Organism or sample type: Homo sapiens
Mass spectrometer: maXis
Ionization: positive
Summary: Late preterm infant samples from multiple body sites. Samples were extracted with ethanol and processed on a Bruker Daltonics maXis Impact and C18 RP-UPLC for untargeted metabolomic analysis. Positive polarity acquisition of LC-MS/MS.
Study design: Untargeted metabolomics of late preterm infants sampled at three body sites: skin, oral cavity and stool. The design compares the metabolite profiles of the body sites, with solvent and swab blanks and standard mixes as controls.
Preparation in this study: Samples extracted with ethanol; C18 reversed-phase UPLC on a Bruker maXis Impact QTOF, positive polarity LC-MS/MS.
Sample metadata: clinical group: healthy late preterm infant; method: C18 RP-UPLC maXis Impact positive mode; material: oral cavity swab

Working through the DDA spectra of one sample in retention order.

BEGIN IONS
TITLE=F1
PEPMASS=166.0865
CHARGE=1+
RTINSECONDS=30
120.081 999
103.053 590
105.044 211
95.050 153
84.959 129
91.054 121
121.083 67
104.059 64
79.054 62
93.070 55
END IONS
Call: C9H11NO2, seen as [M+H]+. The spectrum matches Phenylalanine, NC(Cc1ccccc1)C(=O)O (MSI level 2). (Organic acids and derivatives / Carboxylic acids and derivatives).
Peaks: 79.054 C6H7+ loss of C3H5NO2; 91.054 C7H7+ benzyl/tropylium; 93.070 C7H9+ loss of C2H3NO2; 120.081 C8H10N+ phenylalanine immonium

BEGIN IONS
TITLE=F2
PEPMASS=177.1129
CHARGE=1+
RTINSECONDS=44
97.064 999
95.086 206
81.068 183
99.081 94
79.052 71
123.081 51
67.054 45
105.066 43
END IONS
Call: C8H17O4+; most likely C8H16O4 as [M+H]+. No structure assigned. (p = 0.97).
Peaks: 67.054 C5H7+; 95.086 C7H11+ loss of CH6O4; 97.064 C6H9O+ loss of C2H8O3; 99.081 C6H11O+ loss of C2H6O3; 123.081 C8H11O+ loss of 3 H2O
Ranked candidates for C8H16O4 [M+H]+: 14% CC(O)C1(O)CCC(O)OC1C (in silico); 10% 2,4,6-trimethyloxane-3,4,5-triol, CC1OC(C)C(O)C(C)(O)C1O; 76% other

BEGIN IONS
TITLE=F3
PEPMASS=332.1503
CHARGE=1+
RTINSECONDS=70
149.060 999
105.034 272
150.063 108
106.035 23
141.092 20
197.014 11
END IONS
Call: Diethylene glycol dibenzoate, O=C(OCCOCCOC(=O)c1ccccc1)c1ccccc1; C18H18O5, [M+NH4]+. No standard was run. Class: Benzene and substituted derivatives. (p = 0.97).
Peaks: 105.034 C7H5O+ benzoyl; 149.060 C9H9O2+
Ranked candidates for C18H18O5 [M+NH4]+: 97% Diethylene glycol dibenzoate, O=C(OCCOCCOC(=O)c1ccccc1)c1ccccc1; 3% other

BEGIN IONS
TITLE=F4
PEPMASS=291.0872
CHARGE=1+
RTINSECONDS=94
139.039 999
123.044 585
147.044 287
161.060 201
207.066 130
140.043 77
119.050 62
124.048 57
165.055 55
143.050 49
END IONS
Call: Putatively epicatechin (C15H14O6, [M+H]+): C1(O)Cc2c(O)cc(O)cc2OC1c1ccc(O)c(O)c1 Alternative with the same formula: 3`,4,4`,5,7-Pentahydroxyflavan (Oc1cc(O)c2c(c1)OC(c1ccc(O)c(O)c1)CC2O).
Peaks: 119.050 C8H7O+; 123.044 C7H7O2+; 139.039 C7H7O3+; 143.050 C10H7O+; 147.044 C9H7O2+; 161.060 C10H9O2+; 165.055 C9H9O3+; 207.066 C11H11O4+ loss of C4H4O2

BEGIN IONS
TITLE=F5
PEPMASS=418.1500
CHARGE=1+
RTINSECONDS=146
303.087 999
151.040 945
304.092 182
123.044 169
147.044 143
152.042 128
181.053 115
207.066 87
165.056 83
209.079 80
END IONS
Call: C21H24NO8+; most likely C21H23NO8 as [M+H]+. No structure assigned. Class: Flavonoids. (p = 0.96).
Peaks: 123.044 C7H7O2+; 147.044 C9H7O2+; 151.040 C8H7O3+; 181.053 C12H7NO+•; 207.066 C11H11O4+; 303.087 C16H15O6+
Ranked candidates for C21H23NO8 [M+H]+: 17% O=C(O)C1CCCN1Cc1c(O)cc(O)c2c1OC(c1ccc(O)c(O)c1)C(O)C2 (in silico); 83% other

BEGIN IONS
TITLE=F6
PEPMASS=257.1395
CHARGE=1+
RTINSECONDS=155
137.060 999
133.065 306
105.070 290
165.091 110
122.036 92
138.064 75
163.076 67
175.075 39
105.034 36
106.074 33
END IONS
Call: C13H21O5+; most likely C13H20O5 as [M+H]+. No structure assigned. (p = 0.98).
Peaks: 105.070 C8H9+; 133.065 C9H9O+; 137.060 C8H9O2+; 163.076 C10H11O2+ loss of C3H10O3; 165.091 C10H13O2+ loss of C3H8O3
Ranked candidates for C13H20O5 [M+H]+: 50% 2-[4-(3-Hydroxypropyl)-2-methoxyphenoxy]-1,3-propanediol, COc1cc(CCCO)ccc1OC(CO)CO; 50% other

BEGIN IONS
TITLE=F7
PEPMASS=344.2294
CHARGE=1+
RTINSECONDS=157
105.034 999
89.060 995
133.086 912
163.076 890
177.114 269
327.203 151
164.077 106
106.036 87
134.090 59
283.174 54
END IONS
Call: Ion formula C14H34NO8+; adduct and structure open. Class: Organooxygen compounds. (p = 0.99).
Peaks: 89.060 C4H9O2+; 105.034 C7H5O+; 133.086 C6H13O3+; 163.076 C10H11O2+; 177.114 C11H15NO+•; 327.203 C14H31O8+ loss of NH3

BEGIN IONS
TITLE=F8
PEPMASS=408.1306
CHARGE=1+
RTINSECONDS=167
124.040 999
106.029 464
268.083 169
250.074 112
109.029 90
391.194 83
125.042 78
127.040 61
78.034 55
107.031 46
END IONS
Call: C19H22NO9+; most likely C19H21NO9 as [M+H]+. No structure assigned. (p = 0.96).
Peaks: 78.034 C5H4N+; 106.029 C6H4NO+; 109.029 C6H5O2+; 124.040 C6H6NO2+; 127.040 C6H7O3+; 268.083 C12H14NO6+

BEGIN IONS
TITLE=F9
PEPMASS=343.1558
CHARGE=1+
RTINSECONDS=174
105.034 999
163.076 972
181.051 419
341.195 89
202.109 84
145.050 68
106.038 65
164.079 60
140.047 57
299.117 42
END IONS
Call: Ion formula C20H23O5+; adduct and structure open. Class: Benzene and substituted derivatives. (p = 0.99).
Peaks: 105.034 C7H5O+; 145.050 C6H9O4+; 163.076 C10H11O2+; 181.051 C9H9O4+
Ranked candidates for C20H22O5 [M+H]+: 30% Di(propylene glycol) dibenzoate, CC(COCC(C)OC(=O)c1ccccc1)OC(=O)c1ccccc1; 22% 2-(2-benzoyloxypropoxy)propyl benzoate, CC(COC(=O)c1ccccc1)OCC(C)OC(=O)c1ccccc1; 12% 3-(3-benzoyloxypropoxy)propyl benzoate, O=C(OCCCOCCCOC(=O)c1ccccc1)c1ccccc1; 6% 2-(1-benzoyloxypropan-2-yloxy)propyl benzoate, CC(COC(=O)c1ccccc1)OC(C)COC(=O)c1ccccc1; 30% other

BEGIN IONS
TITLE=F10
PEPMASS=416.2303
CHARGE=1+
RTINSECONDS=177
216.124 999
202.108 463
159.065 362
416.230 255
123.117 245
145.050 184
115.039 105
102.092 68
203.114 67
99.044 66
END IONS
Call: C20H34NO8+; most likely C20H33NO8 as [M+H]+. No structure assigned. (p = 0.97).
Peaks: 99.044 C5H7O2+; 102.092 C5H12NO+; 115.039 C5H7O3+; 123.117 C9H15+; 145.050 C6H9O4+; 159.065 C7H11O4+; 202.108 C9H16NO4+; 216.124 C10H18NO4+; 416.230 C20H34NO8+ (precursor)
Ranked candidates for C20H33NO8 [M+H]+: 17% COC(=O)CCC(=O)OCCN1C(C)(C)CC(OC(=O)CCC(=O)O)CC1(C)C (in silico); 83% other

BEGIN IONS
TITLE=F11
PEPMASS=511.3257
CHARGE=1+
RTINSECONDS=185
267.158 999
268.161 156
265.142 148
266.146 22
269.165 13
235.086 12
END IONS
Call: Ion formula C26H48NaO8+; adduct and structure open. (p = 0.98).
Peaks: 265.142 C13H22NaO4+; 267.158 C13H24NaO4+

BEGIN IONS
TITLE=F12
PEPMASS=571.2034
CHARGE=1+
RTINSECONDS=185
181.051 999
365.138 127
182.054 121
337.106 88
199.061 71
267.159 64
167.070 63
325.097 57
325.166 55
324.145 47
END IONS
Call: C26H35O14+; most likely C26H34O14 as [M+H]+. No structure assigned. Class: Tannins. (p = 0.94).
Peaks: 167.070 C9H11O3+; 181.051 C9H9O4+; 199.061 C9H11O5+; 267.159 C15H23O4+; 325.166 C17H25O6+

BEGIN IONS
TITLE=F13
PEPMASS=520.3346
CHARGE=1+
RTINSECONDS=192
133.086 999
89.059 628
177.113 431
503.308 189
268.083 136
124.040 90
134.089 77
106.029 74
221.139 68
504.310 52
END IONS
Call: Formula C22H46O12, ion [M+NH4]+. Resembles undecaethylene glycol (OCCOCCOCCOCCOCCOCCOCCOCCOCCOCCOCCO) but not peak for peak; possibly an isomer. Compound class: Organic oxygen compounds > Organooxygen compounds.
Peaks: 89.059 C4H9O2+; 133.086 C6H13O3+; 177.113 C8H17O4+; 221.139 C10H21O5+; 503.308 C22H47O12+ loss of NH3

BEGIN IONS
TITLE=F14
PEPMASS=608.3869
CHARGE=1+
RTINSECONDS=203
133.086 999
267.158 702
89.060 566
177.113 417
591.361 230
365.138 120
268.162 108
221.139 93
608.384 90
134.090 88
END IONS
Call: C26H54O14, [M+NH4]+: HO-PEG13-OH or an isomer (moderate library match). OCCOCCOCCOCCOCCOCCOCCOCCOCCOCCOCCOCCOCCO.
Peaks: 89.060 C4H9O2+; 133.086 C6H13O3+; 177.113 C8H17O4+; 221.139 C10H21O5+; 608.384 C26H58NO14+ (precursor)

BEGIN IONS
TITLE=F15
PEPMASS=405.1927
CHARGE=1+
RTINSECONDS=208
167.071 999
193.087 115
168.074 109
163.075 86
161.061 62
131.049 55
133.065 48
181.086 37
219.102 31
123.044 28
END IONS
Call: Ion formula C22H29O7+; adduct and structure open. (p = 1.00).
Peaks: 131.049 C9H7O+; 133.065 C9H9O+; 163.075 C10H11O2+; 167.071 C9H11O3+; 193.087 C11H13O3+

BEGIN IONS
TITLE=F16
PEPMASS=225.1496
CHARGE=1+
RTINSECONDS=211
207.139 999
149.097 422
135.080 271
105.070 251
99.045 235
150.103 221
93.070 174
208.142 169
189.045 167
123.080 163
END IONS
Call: C13H21O3+; most likely C13H20O3 as [M+H]+. No structure assigned. (p = 0.97).
Peaks: 93.070 C7H9+; 99.045 C5H7O2+; 105.070 C8H9+; 123.080 C8H11O+; 135.080 C9H11O+ loss of C4H10O2; 149.097 C10H13O+ loss of C3H8O2; 150.103 C10H14O+•; 207.139 C13H19O2+ loss of H2O

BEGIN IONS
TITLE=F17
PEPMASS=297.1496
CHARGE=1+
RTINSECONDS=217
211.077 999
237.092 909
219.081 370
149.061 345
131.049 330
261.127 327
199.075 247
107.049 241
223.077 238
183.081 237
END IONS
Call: Ion formula probably C19H21O3+. (p = 0.86).
Peaks: 107.049 C7H7O+; 131.049 C9H7O+; 183.081 C13H11O+; 199.075 C13H11O2+ loss of C6H10O; 211.077 C14H11O2+ loss of C5H10O; 219.081 C16H11O+ loss of C3H10O2; 237.092 C16H13O2+ loss of C3H8O; 261.127 C19H17O+ loss of 2 H2O

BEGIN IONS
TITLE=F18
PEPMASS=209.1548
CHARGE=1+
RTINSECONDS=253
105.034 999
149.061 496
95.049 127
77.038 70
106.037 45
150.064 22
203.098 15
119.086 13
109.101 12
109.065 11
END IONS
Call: Ion formula C13H21O2+; adduct and structure open. (p = 0.99).
Peaks: 77.038 C6H5+; 95.049 C6H7O+; 105.034 C7H5O+

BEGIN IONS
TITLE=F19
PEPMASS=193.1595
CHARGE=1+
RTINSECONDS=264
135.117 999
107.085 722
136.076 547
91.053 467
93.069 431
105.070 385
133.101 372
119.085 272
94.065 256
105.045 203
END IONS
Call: Ion formula C13H21O+; adduct and structure open. (p = 0.99).
Peaks: 93.069 C7H9+; 105.070 C8H9+ loss of C5H12O; 107.085 C8H11+ loss of C5H10O; 119.085 C9H11+ loss of C4H10O; 133.101 C10H13+ loss of C3H8O; 135.117 C10H15+ loss of C3H6O

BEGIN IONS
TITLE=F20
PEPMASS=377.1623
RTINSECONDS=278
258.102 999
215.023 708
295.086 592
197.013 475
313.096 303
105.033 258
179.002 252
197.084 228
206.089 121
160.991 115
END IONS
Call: Unknown.

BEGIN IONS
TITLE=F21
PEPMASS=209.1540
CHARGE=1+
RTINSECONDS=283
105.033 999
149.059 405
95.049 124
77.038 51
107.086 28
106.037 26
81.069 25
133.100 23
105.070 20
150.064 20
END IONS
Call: Ion formula C13H21O2+; adduct and structure open. (p = 1.00).
Peaks: 77.038 C6H5+; 95.049 C6H7O+; 105.033 C7H5O+

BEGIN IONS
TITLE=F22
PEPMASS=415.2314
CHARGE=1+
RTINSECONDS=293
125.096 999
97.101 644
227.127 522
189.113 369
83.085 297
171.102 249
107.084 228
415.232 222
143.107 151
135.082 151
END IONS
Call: Ion formula C21H35O8+; adduct and structure open. (p = 0.94).
Peaks: 83.085 C6H11+; 97.101 C7H13+; 125.096 C8H13O+; 135.082 C9H11O+; 143.107 C8H15O2+; 171.102 C9H15O3+; 189.113 C9H17O4+; 415.232 C21H35O8+ (precursor)

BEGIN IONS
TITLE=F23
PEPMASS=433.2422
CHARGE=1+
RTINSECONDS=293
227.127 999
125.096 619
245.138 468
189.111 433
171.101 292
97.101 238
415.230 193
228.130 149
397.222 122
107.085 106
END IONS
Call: Ion formula probably C21H37O9+.
Peaks: 97.101 C7H13+; 107.085 C8H11+; 125.096 C8H13O+; 171.101 C9H15O3+; 189.111 C9H17O4+; 227.127 C12H19O4+; 245.138 C12H21O5+; 397.222 C21H33O7+ loss of 2 H2O

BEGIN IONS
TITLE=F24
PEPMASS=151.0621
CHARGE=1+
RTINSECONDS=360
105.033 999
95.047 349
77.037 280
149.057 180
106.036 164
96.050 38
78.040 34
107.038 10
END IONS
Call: C6H7N4O+; most likely C6H6N4O as [M+H]+. No structure assigned. (p = 0.91).
Peaks: 95.047 C4H5N3+•; 105.033 C5H3N3+•

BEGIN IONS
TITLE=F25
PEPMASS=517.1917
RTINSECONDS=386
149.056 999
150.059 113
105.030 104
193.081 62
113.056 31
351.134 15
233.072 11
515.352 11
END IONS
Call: No confident match or formula.

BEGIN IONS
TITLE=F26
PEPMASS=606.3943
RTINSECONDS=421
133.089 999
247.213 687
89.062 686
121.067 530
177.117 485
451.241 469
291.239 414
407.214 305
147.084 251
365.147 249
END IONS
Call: Unassigned.

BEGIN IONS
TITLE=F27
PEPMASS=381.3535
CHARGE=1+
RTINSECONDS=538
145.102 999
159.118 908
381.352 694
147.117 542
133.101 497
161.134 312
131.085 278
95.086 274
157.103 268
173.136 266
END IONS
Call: Ion formula C28H45+; adduct and structure open. (p = 0.97).
Peaks: 95.086 C7H11+; 131.085 C10H11+; 133.101 C10H13+; 145.102 C11H13+; 147.117 C11H15+; 159.118 C12H15+; 381.352 C28H45+ (precursor)

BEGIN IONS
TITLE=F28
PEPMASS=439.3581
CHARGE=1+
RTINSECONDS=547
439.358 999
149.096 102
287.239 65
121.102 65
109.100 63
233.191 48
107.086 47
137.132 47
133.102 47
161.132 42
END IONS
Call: C30H47O2+; most likely C30H46O2 as [M+H]+. No structure assigned. Class: Prenol lipids. (p = 0.92).
Peaks: 107.086 C8H11+; 137.132 C10H17+; 149.096 C10H13O+; 161.132 C12H17+; 233.191 C16H25O+; 287.239 C20H31O+; 439.358 C30H47O2+ (precursor)

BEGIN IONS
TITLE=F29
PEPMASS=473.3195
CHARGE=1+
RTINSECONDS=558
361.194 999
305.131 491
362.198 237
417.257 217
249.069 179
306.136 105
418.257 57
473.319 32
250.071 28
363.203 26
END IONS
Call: C29H46O3P+; most likely C29H45O3P as [M+H]+. No structure assigned. Class: Benzene and substituted derivatives. (p = 0.94).
Peaks: 249.069 C13H14O3P+; 305.131 C17H22O3P+; 361.194 C21H30O3P+; 417.257 C25H38O3P+ loss of C4H8; 473.319 C29H46O3P+ (precursor)
Ranked candidates for C29H45O3P [M+H]+: 25% CC(C)(C)c1ccc(OP(C)(=O)Oc2ccc(C(C)(C)C)cc2C(C)(C)C)c(C(C)(C)C)c1; 14% bis(2,4-ditert-butylphenyl) methyl phosphite, COP(Oc1ccc(C(C)(C)C)cc1C(C)(C)C)Oc1ccc(C(C)(C)C)cc1C(C)(C)C; 11% Cc1cc(C(C)(C)C)c(OP(O)Oc2ccc(C(C)(C)C)cc2C(C)(C)C)c(C(C)(C)C)c1; 50% other

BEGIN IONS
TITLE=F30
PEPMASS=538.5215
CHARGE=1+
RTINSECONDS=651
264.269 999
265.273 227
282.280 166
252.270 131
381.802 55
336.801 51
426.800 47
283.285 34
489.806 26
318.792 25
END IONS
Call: Fragments are those of a ceramide. Mass fits Cer 18:1;O2/16:0, C34H67NO3, as [M+H]+. Double-bond positions are not determined.
Peaks: 252.270 C17H34N+; 264.269 C18H34N+; 282.280 C18H36NO+
